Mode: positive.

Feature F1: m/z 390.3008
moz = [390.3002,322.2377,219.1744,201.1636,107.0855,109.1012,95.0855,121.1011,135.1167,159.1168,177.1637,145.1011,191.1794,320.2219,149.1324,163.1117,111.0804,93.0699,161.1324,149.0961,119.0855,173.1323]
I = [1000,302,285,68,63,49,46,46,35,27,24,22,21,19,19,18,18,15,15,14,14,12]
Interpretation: Composition C24H40NO3+; not identified further. (p = 0.93). Elutes at 489 s.
Peak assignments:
- 93.0699 C7H9+
- 95.0855 C7H11+
- 107.0855 C8H11+
- 109.1012 C8H13+
- 111.0804 C7H11O+
- 119.0855 C9H11+
- 135.1167 C10H15+
- 149.0961 C10H13O+
- 149.1324 C11H17+
- 159.1168 C12H15+
- 161.1324 C12H17+
- 163.1117 C11H15O+
- 173.1323 C13H17+
- 177.1637 C13H21+
- 191.1794 C14H23+
- 201.1636 C15H21+
- 219.1744 C15H23O+
- 320.2219 C19H30NO3+ (loss of C5H10)
- 322.2377 C19H32NO3+ (loss of C5H8)
- 390.3002 C24H40NO3+ precursor

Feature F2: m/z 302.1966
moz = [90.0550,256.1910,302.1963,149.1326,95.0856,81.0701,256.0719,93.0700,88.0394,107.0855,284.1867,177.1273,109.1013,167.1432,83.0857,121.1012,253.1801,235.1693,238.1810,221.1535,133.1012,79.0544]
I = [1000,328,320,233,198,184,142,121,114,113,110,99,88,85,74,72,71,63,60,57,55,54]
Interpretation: Likely formula C15H27NO5 ([M+H]+, ion C15H28NO5+). (p = 0.95). Elutes at 489 s.
Peak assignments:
- 79.0544 C6H7+
- 81.0701 C6H9+
- 83.0857 C6H11+
- 88.0394 C3H6NO2+
- 90.0550 C3H8NO2+
- 93.0700 C7H9+
- 95.0856 C7H11+
- 107.0855 C8H11+
- 109.1013 C8H13+
- 149.1326 C11H17+
- 167.1432 C11H19O+
- 177.1273 C12H17O+
- 221.1535 C14H21O2+ (loss of CH7NO3)
- 238.1810 C14H24NO2+ (loss of CH2O2 + H2O)
- 256.1910 C14H26NO3+ (loss of CH2O2)
- 302.1963 C15H28NO5+ precursor

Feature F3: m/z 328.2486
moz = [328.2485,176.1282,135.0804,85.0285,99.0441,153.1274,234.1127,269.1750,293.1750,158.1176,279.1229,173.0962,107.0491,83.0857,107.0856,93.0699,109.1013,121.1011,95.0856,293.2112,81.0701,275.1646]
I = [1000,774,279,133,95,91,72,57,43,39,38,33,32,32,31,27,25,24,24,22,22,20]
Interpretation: Composition C18H34NO4+; not identified further. (p = 0.94). Elutes at 489 s.
Peak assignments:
- 83.0857 C6H11+
- 85.0285 C4H5O2+
- 99.0441 C5H7O2+
- 107.0491 C7H7O+
- 107.0856 C8H11+
- 153.1274 C10H17O+
- 158.1176 C8H16NO2+
- 173.0962 C12H13O+
- 176.1282 C8H18NO3+
- 269.1750 C15H25O4+ (loss of C3H9N)
- 328.2485 C18H34NO4+ precursor

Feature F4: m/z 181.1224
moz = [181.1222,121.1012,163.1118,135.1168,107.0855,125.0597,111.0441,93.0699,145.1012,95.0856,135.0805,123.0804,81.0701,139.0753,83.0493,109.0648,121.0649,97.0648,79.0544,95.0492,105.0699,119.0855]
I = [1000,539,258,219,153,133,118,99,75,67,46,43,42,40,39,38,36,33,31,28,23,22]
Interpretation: Composition C11H17O2+; not identified further. Likely class: Benzofurans. (p = 1.00). Elutes at 490 s.
Peak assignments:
- 79.0544 C6H7+
- 81.0701 C6H9+
- 83.0493 C5H7O+ (loss of C6H10O)
- 93.0699 C7H9+ (loss of C4H8O2)
- 95.0492 C6H7O+ (loss of C5H10O)
- 95.0856 C7H11+ (loss of C4H6O2)
- 97.0648 C6H9O+ (loss of C5H8O)
- 105.0699 C8H9+ (loss of C3H8O2)
- 107.0855 C8H11+ (loss of C3H6O2)
- 109.0648 C7H9O+ (loss of C4H8O)
- 111.0441 C6H7O2+ (loss of C5H10)
- 119.0855 C9H11+ (loss of C2H6O2)
- 121.0649 C8H9O+ (loss of C3H8O)
- 125.0597 C7H9O2+ (loss of C4H8)
- 135.1168 C10H15+ (loss of CH2O2)
- 139.0753 C8H11O2+ (loss of C3H6)
- 163.1118 C11H15O+ (loss of H2O)
- 181.1222 C11H17O2+ precursor

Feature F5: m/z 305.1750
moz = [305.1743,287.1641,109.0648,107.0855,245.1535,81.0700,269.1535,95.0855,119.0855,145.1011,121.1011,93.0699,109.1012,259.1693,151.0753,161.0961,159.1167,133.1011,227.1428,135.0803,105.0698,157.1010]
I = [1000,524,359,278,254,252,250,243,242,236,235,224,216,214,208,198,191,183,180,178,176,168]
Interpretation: Composition C18H25O4+; not identified further. (p = 1.00). Elutes at 491 s.
Peak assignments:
- 81.0700 C6H9+
- 93.0699 C7H9+
- 95.0855 C7H11+
- 105.0698 C8H9+
- 107.0855 C8H11+
- 109.0648 C7H9O+
- 109.1012 C8H13+
- 119.0855 C9H11+
- 151.0753 C9H11O2+
- 157.1010 C12H13+
- 159.1167 C12H15+
- 161.0961 C11H13O+
- 227.1428 C16H19O+ (loss of C2H6O3)
- 245.1535 C16H21O2+ (loss of C2H4O2)
- 259.1693 C17H23O2+ (loss of CH2O2)
- 269.1535 C18H21O2+ (loss of 2 H2O)
- 287.1641 C18H23O3+ (loss of H2O)
- 305.1743 C18H25O4+ precursor

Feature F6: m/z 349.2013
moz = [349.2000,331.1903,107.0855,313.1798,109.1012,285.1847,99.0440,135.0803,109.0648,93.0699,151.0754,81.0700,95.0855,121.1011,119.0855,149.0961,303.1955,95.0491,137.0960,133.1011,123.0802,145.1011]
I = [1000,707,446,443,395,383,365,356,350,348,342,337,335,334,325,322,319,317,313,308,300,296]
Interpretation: Likely formula C20H28O5 ([M+H]+, ion C20H29O5+). (p = 0.86). Elutes at 492 s.
Peak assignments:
- 81.0700 C6H9+
- 93.0699 C7H9+
- 95.0491 C6H7O+
- 95.0855 C7H11+
- 99.0440 C5H7O2+
- 107.0855 C8H11+
- 109.0648 C7H9O+
- 109.1012 C8H13+
- 119.0855 C9H11+
- 137.0960 C9H13O+
- 149.0961 C10H13O+
- 151.0754 C9H11O2+
- 285.1847 C19H25O2+ (loss of CH2O2 + H2O)
- 303.1955 C19H27O3+ (loss of CH2O2)
- 313.1798 C20H25O3+ (loss of 2 H2O)
- 331.1903 C20H27O4+ (loss of H2O)
- 349.2000 C20H29O5+ precursor

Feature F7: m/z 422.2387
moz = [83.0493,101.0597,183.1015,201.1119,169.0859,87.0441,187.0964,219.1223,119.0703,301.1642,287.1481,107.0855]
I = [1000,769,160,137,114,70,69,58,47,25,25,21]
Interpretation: Likely formula C19H32O9 ([M+NH4]+, ion C19H36NO9+). (p = 0.97). Elutes at 493 s.
Peak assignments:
- 83.0493 C5H7O+
- 87.0441 C4H7O2+
- 101.0597 C5H9O2+
- 119.0703 C5H11O3+
- 169.0859 C9H13O3+
- 183.1015 C10H15O3+
- 187.0964 C9H15O4+
- 201.1119 C10H17O4+
- 219.1223 C10H19O5+

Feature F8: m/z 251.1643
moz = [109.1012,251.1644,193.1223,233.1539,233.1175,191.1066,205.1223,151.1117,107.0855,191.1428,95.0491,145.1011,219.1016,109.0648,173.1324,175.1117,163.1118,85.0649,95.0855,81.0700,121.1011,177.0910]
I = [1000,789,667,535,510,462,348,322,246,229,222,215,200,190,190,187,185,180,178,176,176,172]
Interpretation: Composition C15H23O3+; not identified further. (p = 1.00). Elutes at 495 s.
Peak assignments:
- 81.0700 C6H9+
- 85.0649 C5H9O+
- 95.0491 C6H7O+
- 95.0855 C7H11+
- 107.0855 C8H11+
- 109.0648 C7H9O+
- 109.1012 C8H13+
- 151.1117 C10H15O+
- 163.1118 C11H15O+ (loss of C4H8O2)
- 173.1324 C13H17+ (loss of C2H6O3)
- 175.1117 C12H15O+ (loss of C3H8O2)
- 177.0910 C11H13O2+ (loss of C4H10O)
- 191.1066 C12H15O2+ (loss of C3H8O)
- 191.1428 C13H19O+ (loss of C2H4O2)
- 193.1223 C12H17O2+ (loss of C3H6O)
- 205.1223 C13H17O2+ (loss of C2H6O)
- 233.1539 C15H21O2+ (loss of H2O)
- 251.1644 C15H23O3+ precursor

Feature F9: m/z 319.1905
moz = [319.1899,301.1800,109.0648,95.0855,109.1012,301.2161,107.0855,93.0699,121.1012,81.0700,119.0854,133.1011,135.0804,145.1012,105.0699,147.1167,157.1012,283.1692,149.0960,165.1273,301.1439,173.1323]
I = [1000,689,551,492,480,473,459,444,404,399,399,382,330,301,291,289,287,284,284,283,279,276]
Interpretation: Composition C19H27O4+; not identified further. (p = 1.00). Elutes at 496 s.
Peak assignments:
- 81.0700 C6H9+
- 93.0699 C7H9+
- 95.0855 C7H11+
- 105.0699 C8H9+
- 107.0855 C8H11+
- 109.0648 C7H9O+
- 109.1012 C8H13+
- 119.0854 C9H11+
- 147.1167 C11H15+
- 149.0960 C10H13O+
- 157.1012 C12H13+
- 165.1273 C11H17O+
- 173.1323 C13H17+
- 283.1692 C19H23O2+ (loss of 2 H2O)
- 301.1800 C19H25O3+ (loss of H2O)
- 319.1899 C19H27O4+ precursor

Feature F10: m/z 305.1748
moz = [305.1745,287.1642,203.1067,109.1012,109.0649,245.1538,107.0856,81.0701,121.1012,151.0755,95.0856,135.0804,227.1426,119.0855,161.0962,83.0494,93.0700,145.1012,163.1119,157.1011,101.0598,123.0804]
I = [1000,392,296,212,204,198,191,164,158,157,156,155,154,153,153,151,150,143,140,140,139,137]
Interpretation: Composition C18H25O4+; not identified further. (p = 1.00). Elutes at 497 s.
Peak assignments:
- 81.0701 C6H9+
- 83.0494 C5H7O+
- 93.0700 C7H9+
- 95.0856 C7H11+
- 101.0598 C5H9O2+
- 107.0856 C8H11+
- 109.0649 C7H9O+
- 109.1012 C8H13+
- 119.0855 C9H11+
- 151.0755 C9H11O2+
- 157.1011 C12H13+
- 161.0962 C11H13O+
- 163.1119 C11H15O+
- 203.1067 C13H15O2+
- 227.1426 C16H19O+ (loss of C2H6O3)
- 245.1538 C16H21O2+ (loss of C2H4O2)
- 287.1642 C18H23O3+ (loss of H2O)
- 305.1745 C18H25O4+ precursor

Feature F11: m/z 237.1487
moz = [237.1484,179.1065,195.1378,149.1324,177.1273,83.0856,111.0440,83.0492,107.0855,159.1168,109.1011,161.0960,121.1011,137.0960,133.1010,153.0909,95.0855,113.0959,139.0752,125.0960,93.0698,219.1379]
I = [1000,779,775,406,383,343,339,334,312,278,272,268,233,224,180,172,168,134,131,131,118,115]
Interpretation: Composition C14H21O3+; not identified further. (p = 1.00). Elutes at 497 s.
Peak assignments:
- 83.0492 C5H7O+
- 83.0856 C6H11+
- 93.0698 C7H9+
- 95.0855 C7H11+
- 107.0855 C8H11+
- 109.1011 C8H13+
- 111.0440 C6H7O2+
- 113.0959 C7H13O+
- 125.0960 C8H13O+
- 137.0960 C9H13O+
- 139.0752 C8H11O2+ (loss of C6H10O)
- 149.1324 C11H17+ (loss of C3H4O3)
- 153.0909 C9H13O2+ (loss of C5H8O)
- 159.1168 C12H15+ (loss of C2H6O3)
- 161.0960 C11H13O+ (loss of C3H8O2)
- 177.1273 C12H17O+ (loss of C2H4O2)
- 179.1065 C11H15O2+ (loss of C3H6O)
- 195.1378 C12H19O2+ (loss of C2H2O)
- 219.1379 C14H19O2+ (loss of H2O)
- 237.1484 C14H21O3+ precursor

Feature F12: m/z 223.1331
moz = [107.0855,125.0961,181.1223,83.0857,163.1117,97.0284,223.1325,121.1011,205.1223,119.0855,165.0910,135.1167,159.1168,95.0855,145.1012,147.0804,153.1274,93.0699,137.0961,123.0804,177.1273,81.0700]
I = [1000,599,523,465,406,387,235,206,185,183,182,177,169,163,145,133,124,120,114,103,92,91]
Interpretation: Composition C13H19O3+; not identified further. (p = 1.00). Elutes at 497 s.
Peak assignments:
- 81.0700 C6H9+
- 83.0857 C6H11+
- 93.0699 C7H9+
- 95.0855 C7H11+
- 97.0284 C5H5O2+
- 107.0855 C8H11+
- 119.0855 C9H11+
- 125.0961 C8H13O+ (loss of C5H6O2)
- 135.1167 C10H15+ (loss of C3H4O3)
- 137.0961 C9H13O+ (loss of C4H6O2)
- 147.0804 C10H11O+ (loss of C3H8O2)
- 153.1274 C10H17O+ (loss of C3H2O2)
- 159.1168 C12H15+ (loss of CH2O2 + H2O)
- 163.1117 C11H15O+ (loss of C2H4O2)
- 165.0910 C10H13O2+ (loss of C3H6O)
- 177.1273 C12H17O+ (loss of CH2O2)
- 181.1223 C11H17O2+ (loss of C2H2O)
- 205.1223 C13H17O2+ (loss of H2O)
- 223.1325 C13H19O3+ precursor

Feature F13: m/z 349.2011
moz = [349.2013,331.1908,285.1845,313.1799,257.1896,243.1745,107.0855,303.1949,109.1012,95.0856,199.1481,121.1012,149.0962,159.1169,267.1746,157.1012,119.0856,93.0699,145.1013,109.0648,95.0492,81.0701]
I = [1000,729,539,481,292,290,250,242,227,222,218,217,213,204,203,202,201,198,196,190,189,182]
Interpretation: Likely formula C20H28O5 ([M+H]+, ion C20H29O5+). Likely class: Prenol lipids. (p = 0.93). Elutes at 498 s.
Peak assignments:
- 81.0701 C6H9+
- 93.0699 C7H9+
- 95.0492 C6H7O+
- 95.0856 C7H11+
- 107.0855 C8H11+
- 109.0648 C7H9O+
- 109.1012 C8H13+
- 119.0856 C9H11+
- 149.0962 C10H13O+
- 157.1012 C12H13+
- 159.1169 C12H15+
- 199.1481 C15H19+
- 243.1745 C17H23O+
- 257.1896 C18H25O+ (loss of C2H4O4)
- 267.1746 C19H23O+ (loss of CH6O4)
- 285.1845 C19H25O2+ (loss of CH2O2 + H2O)
- 303.1949 C19H27O3+ (loss of CH2O2)
- 313.1799 C20H25O3+ (loss of 2 H2O)
- 331.1908 C20H27O4+ (loss of H2O)
- 349.2013 C20H29O5+ precursor

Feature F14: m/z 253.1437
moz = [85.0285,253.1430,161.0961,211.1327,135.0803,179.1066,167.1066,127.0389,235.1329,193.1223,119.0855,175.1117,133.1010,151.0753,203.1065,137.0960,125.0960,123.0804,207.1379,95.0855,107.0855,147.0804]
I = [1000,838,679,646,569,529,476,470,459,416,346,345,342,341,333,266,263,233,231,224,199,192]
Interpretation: Formula only (level 4): ion C14H21O4+; adduct uncertain. Elutes at 498 s.
Peak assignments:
- 85.0285 C4H5O2+
- 95.0855 C7H11+
- 107.0855 C8H11+
- 119.0855 C9H11+
- 125.0960 C8H13O+
- 127.0389 C6H7O3+
- 137.0960 C9H13O+
- 147.0804 C10H11O+
- 151.0753 C9H11O2+
- 161.0961 C11H13O+ (loss of C3H8O3)
- 167.1066 C10H15O2+ (loss of C4H6O2)
- 175.1117 C12H15O+ (loss of C2H6O3)
- 179.1066 C11H15O2+ (loss of C3H6O2)
- 193.1223 C12H17O2+ (loss of C2H4O2)
- 203.1065 C13H15O2+ (loss of CH6O2)
- 207.1379 C13H19O2+ (loss of CH2O2)
- 211.1327 C12H19O3+ (loss of C2H2O)
- 235.1329 C14H19O3+ (loss of H2O)
- 253.1430 C14H21O4+ precursor

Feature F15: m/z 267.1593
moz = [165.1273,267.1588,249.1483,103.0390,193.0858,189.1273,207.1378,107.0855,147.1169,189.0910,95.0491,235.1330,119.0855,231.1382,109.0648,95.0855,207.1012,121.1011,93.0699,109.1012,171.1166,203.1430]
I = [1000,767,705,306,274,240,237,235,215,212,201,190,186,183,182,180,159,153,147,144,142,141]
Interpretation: Composition C15H23O4+; not identified further. (p = 1.00). Elutes at 498 s.
Peak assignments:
- 93.0699 C7H9+
- 95.0491 C6H7O+
- 95.0855 C7H11+
- 103.0390 C4H7O3+
- 107.0855 C8H11+
- 109.0648 C7H9O+
- 109.1012 C8H13+
- 119.0855 C9H11+
- 147.1169 C11H15+
- 165.1273 C11H17O+
- 171.1166 C13H15+ (loss of C2H8O4)
- 189.0910 C12H13O2+ (loss of C3H10O2)
- 189.1273 C13H17O+ (loss of C2H6O3)
- 193.0858 C11H13O3+ (loss of C4H10O)
- 203.1430 C14H19O+ (loss of CH2O2 + H2O)
- 207.1012 C12H15O3+ (loss of C3H8O)
- 207.1378 C13H19O2+ (loss of C2H4O2)
- 231.1382 C15H19O2+ (loss of 2 H2O)
- 235.1330 C14H19O3+ (loss of CH4O)
- 249.1483 C15H21O3+ (loss of H2O)
- 267.1588 C15H23O4+ precursor

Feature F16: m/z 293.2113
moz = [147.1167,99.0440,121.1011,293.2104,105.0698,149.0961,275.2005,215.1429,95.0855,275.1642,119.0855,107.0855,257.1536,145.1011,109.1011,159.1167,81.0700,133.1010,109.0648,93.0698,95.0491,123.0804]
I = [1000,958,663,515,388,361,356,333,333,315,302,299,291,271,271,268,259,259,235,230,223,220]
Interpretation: Composition C18H29O3+; not identified further. (p = 1.00). Elutes at 499 s.
Peak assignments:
- 81.0700 C6H9+
- 93.0698 C7H9+
- 95.0491 C6H7O+
- 95.0855 C7H11+
- 99.0440 C5H7O2+
- 105.0698 C8H9+
- 107.0855 C8H11+
- 109.0648 C7H9O+
- 109.1011 C8H13+
- 119.0855 C9H11+
- 147.1167 C11H15+
- 149.0961 C10H13O+
- 159.1167 C12H15+
- 215.1429 C15H19O+ (loss of C3H10O2)
- 275.2005 C18H27O2+ (loss of H2O)
- 293.2104 C18H29O3+ precursor

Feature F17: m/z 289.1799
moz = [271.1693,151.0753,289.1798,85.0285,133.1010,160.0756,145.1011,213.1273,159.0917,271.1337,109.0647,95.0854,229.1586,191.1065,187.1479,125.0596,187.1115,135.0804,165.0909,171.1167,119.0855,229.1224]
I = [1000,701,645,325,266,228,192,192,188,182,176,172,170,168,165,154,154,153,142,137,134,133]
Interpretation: Composition C18H25O3+; not identified further. (p = 1.00). Elutes at 500 s.
Peak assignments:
- 85.0285 C4H5O2+
- 95.0854 C7H11+
- 109.0647 C7H9O+
- 119.0855 C9H11+
- 125.0596 C7H9O2+
- 151.0753 C9H11O2+
- 165.0909 C10H13O2+
- 171.1167 C13H15+
- 187.1115 C13H15O+
- 187.1479 C14H19+
- 191.1065 C12H15O2+ (loss of C6H10O)
- 213.1273 C15H17O+ (loss of C3H8O2)
- 229.1224 C15H17O2+ (loss of C3H8O)
- 229.1586 C16H21O+ (loss of C2H4O2)
- 271.1693 C18H23O2+ (loss of H2O)
- 289.1798 C18H25O3+ precursor

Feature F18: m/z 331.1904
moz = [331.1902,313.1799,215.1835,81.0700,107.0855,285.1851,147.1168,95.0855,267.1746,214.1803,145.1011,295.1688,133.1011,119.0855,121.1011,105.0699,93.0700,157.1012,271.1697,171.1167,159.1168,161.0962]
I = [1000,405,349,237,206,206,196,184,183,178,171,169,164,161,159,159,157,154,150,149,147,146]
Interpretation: Composition C20H27O4+; not identified further. (p = 1.00). Elutes at 501 s.
Peak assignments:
- 81.0700 C6H9+
- 93.0700 C7H9+
- 95.0855 C7H11+
- 105.0699 C8H9+
- 107.0855 C8H11+
- 119.0855 C9H11+
- 147.1168 C11H15+
- 157.1012 C12H13+
- 159.1168 C12H15+
- 161.0962 C11H13O+
- 171.1167 C13H15+
- 267.1746 C19H23O+ (loss of CH2O2 + H2O)
- 271.1697 C18H23O2+ (loss of C2H4O2)
- 285.1851 C19H25O2+ (loss of CH2O2)
- 295.1688 C20H23O2+ (loss of 2 H2O)
- 313.1799 C20H25O3+ (loss of H2O)
- 331.1902 C20H27O4+ precursor

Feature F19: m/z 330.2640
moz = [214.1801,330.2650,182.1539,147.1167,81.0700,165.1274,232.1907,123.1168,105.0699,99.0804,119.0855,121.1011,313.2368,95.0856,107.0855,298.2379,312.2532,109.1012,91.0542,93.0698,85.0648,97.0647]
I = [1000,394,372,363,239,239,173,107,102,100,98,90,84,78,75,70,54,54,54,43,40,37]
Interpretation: Composition C18H36NO4+; not identified further. Likely class: Fatty Acyls. (p = 0.99). Elutes at 501 s.
Peak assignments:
- 81.0700 C6H9+
- 85.0648 C5H9O+
- 91.0542 C7H7+
- 93.0698 C7H9+
- 95.0856 C7H11+
- 99.0804 C6H11O+
- 105.0699 C8H9+
- 107.0855 C8H11+
- 109.1012 C8H13+
- 119.0855 C9H11+
- 123.1168 C9H15+
- 147.1167 C11H15+
- 165.1274 C11H17O+
- 182.1539 C11H20NO+
- 214.1801 C12H24NO2+
- 232.1907 C12H26NO3+ (loss of C6H10O)
- 298.2379 C17H32NO3+ (loss of CH4O)
- 312.2532 C18H34NO3+ (loss of H2O)
- 313.2368 C18H33O4+ (loss of NH3)
- 330.2650 C18H36NO4+ precursor

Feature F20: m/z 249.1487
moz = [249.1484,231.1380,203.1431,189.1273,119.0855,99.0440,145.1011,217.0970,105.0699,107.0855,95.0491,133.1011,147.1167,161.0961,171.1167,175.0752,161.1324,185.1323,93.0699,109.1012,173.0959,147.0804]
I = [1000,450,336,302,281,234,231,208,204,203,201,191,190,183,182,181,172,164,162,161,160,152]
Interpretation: Composition C15H21O3+; not identified further. Likely class: Prenol lipids. (p = 1.00). Elutes at 502 s.
Peak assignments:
- 93.0699 C7H9+
- 95.0491 C6H7O+
- 99.0440 C5H7O2+
- 105.0699 C8H9+
- 107.0855 C8H11+
- 109.1012 C8H13+
- 119.0855 C9H11+
- 147.0804 C10H11O+
- 147.1167 C11H15+
- 161.0961 C11H13O+ (loss of C4H8O2)
- 161.1324 C12H17+ (loss of C3H4O3)
- 171.1167 C13H15+ (loss of C2H6O3)
- 173.0959 C12H13O+ (loss of C3H8O2)
- 175.0752 C11H11O2+ (loss of C4H10O)
- 185.1323 C14H17+ (loss of CH2O2 + H2O)
- 189.1273 C13H17O+ (loss of C2H4O2)
- 203.1431 C14H19O+ (loss of CH2O2)
- 231.1380 C15H19O2+ (loss of H2O)
- 249.1484 C15H21O3+ precursor

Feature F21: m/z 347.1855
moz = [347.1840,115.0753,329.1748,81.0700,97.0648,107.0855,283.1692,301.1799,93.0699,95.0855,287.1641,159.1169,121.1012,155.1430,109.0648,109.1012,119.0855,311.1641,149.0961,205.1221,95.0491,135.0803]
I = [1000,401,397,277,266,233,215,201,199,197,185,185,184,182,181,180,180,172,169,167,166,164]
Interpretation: Composition C20H27O5+; not identified further. (p = 1.00). Elutes at 502 s.
Peak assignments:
- 81.0700 C6H9+
- 93.0699 C7H9+
- 95.0491 C6H7O+
- 95.0855 C7H11+
- 97.0648 C6H9O+
- 107.0855 C8H11+
- 109.0648 C7H9O+
- 109.1012 C8H13+
- 115.0753 C6H11O2+
- 119.0855 C9H11+
- 149.0961 C10H13O+
- 155.1430 C10H19O+
- 159.1169 C12H15+
- 205.1221 C13H17O2+
- 283.1692 C19H23O2+ (loss of CH2O2 + H2O)
- 287.1641 C18H23O3+ (loss of C2H4O2)
- 301.1799 C19H25O3+ (loss of CH2O2)
- 311.1641 C20H23O3+ (loss of 2 H2O)
- 329.1748 C20H25O4+ (loss of H2O)
- 347.1840 C20H27O5+ precursor

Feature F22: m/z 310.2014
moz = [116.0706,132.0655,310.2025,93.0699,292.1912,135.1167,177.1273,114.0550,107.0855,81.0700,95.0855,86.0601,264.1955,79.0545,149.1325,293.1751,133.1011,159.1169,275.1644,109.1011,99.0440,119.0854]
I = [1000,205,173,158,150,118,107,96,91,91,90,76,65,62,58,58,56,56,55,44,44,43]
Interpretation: Composition C17H28NO4+; not identified further. Likely class: Carboxylic acids and derivatives. (p = 1.00). Elutes at 503 s.
Peak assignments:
- 79.0545 C6H7+
- 81.0700 C6H9+
- 86.0601 C4H8NO+
- 93.0699 C7H9+
- 95.0855 C7H11+
- 99.0440 C5H7O2+
- 107.0855 C8H11+
- 109.1011 C8H13+
- 114.0550 C5H8NO2+
- 116.0706 C5H10NO2+
- 119.0854 C9H11+
- 132.0655 C5H10NO3+
- 135.1167 C10H15+
- 149.1325 C11H17+
- 159.1169 C12H15+
- 177.1273 C12H17O+
- 264.1955 C16H26NO2+ (loss of CH2O2)
- 275.1644 C17H23O3+ (loss of H2O + NH3)
- 292.1912 C17H26NO3+ (loss of H2O)
- 293.1751 C17H25O4+ (loss of NH3)
- 310.2025 C17H28NO4+ precursor

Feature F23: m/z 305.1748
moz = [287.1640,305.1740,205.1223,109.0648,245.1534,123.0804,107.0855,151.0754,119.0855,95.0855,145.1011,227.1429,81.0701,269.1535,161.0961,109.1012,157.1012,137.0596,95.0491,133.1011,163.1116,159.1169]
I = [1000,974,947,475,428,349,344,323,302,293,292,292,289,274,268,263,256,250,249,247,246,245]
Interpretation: Composition C18H25O4+; not identified further. (p = 1.00). Elutes at 504 s.
Peak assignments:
- 81.0701 C6H9+
- 95.0491 C6H7O+
- 95.0855 C7H11+
- 107.0855 C8H11+
- 109.0648 C7H9O+
- 109.1012 C8H13+
- 119.0855 C9H11+
- 137.0596 C8H9O2+
- 151.0754 C9H11O2+
- 157.1012 C12H13+
- 159.1169 C12H15+
- 161.0961 C11H13O+
- 163.1116 C11H15O+
- 205.1223 C13H17O2+
- 227.1429 C16H19O+ (loss of C2H6O3)
- 245.1534 C16H21O2+ (loss of C2H4O2)
- 269.1535 C18H21O2+ (loss of 2 H2O)
- 287.1640 C18H23O3+ (loss of H2O)
- 305.1740 C18H25O4+ precursor

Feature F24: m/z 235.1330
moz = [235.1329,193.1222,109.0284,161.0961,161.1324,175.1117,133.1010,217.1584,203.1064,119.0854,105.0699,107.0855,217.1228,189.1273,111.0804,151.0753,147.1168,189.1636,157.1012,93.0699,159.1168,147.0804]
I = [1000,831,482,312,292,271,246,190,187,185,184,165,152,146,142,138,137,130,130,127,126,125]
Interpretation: Composition C14H19O3+; not identified further. (p = 1.00). Elutes at 505 s.
Peak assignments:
- 93.0699 C7H9+
- 105.0699 C8H9+
- 107.0855 C8H11+
- 109.0284 C6H5O2+
- 111.0804 C7H11O+
- 119.0854 C9H11+
- 147.0804 C10H11O+ (loss of C4H8O2)
- 147.1168 C11H15+ (loss of C3H4O3)
- 151.0753 C9H11O2+ (loss of C5H8O)
- 157.1012 C12H13+ (loss of C2H6O3)
- 159.1168 C12H15+ (loss of C2H4O3)
- 161.0961 C11H13O+ (loss of C3H6O2)
- 161.1324 C12H17+ (loss of C2H2O3)
- 175.1117 C12H15O+ (loss of C2H4O2)
- 189.1273 C13H17O+ (loss of CH2O2)
- 193.1222 C12H17O2+ (loss of C2H2O)
- 203.1064 C13H15O2+ (loss of CH4O)
- 217.1228 C14H17O2+ (loss of H2O)
- 235.1329 C14H19O3+ precursor

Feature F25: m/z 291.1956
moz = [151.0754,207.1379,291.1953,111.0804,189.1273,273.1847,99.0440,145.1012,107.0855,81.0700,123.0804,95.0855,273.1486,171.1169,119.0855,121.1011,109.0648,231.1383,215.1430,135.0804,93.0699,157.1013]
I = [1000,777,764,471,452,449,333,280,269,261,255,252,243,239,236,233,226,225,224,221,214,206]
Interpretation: Composition C18H27O3+; not identified further. (p = 0.99). Elutes at 507 s.
Peak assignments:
- 81.0700 C6H9+
- 93.0699 C7H9+
- 95.0855 C7H11+
- 99.0440 C5H7O2+
- 107.0855 C8H11+
- 109.0648 C7H9O+
- 111.0804 C7H11O+
- 119.0855 C9H11+
- 151.0754 C9H11O2+
- 157.1013 C12H13+
- 171.1169 C13H15+
- 189.1273 C13H17O+
- 207.1379 C13H19O2+ (loss of C5H8O)
- 215.1430 C15H19O+ (loss of C3H8O2)
- 231.1383 C15H19O2+ (loss of C3H8O)
- 273.1847 C18H25O2+ (loss of H2O)
- 291.1953 C18H27O3+ precursor

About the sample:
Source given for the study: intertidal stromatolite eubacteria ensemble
Instrument: Q Exactive
Setting: stromatolite barrage pool
Site: S7
Material: pool water (dissolved organic matter)
Extract: methanol (100%)
Method: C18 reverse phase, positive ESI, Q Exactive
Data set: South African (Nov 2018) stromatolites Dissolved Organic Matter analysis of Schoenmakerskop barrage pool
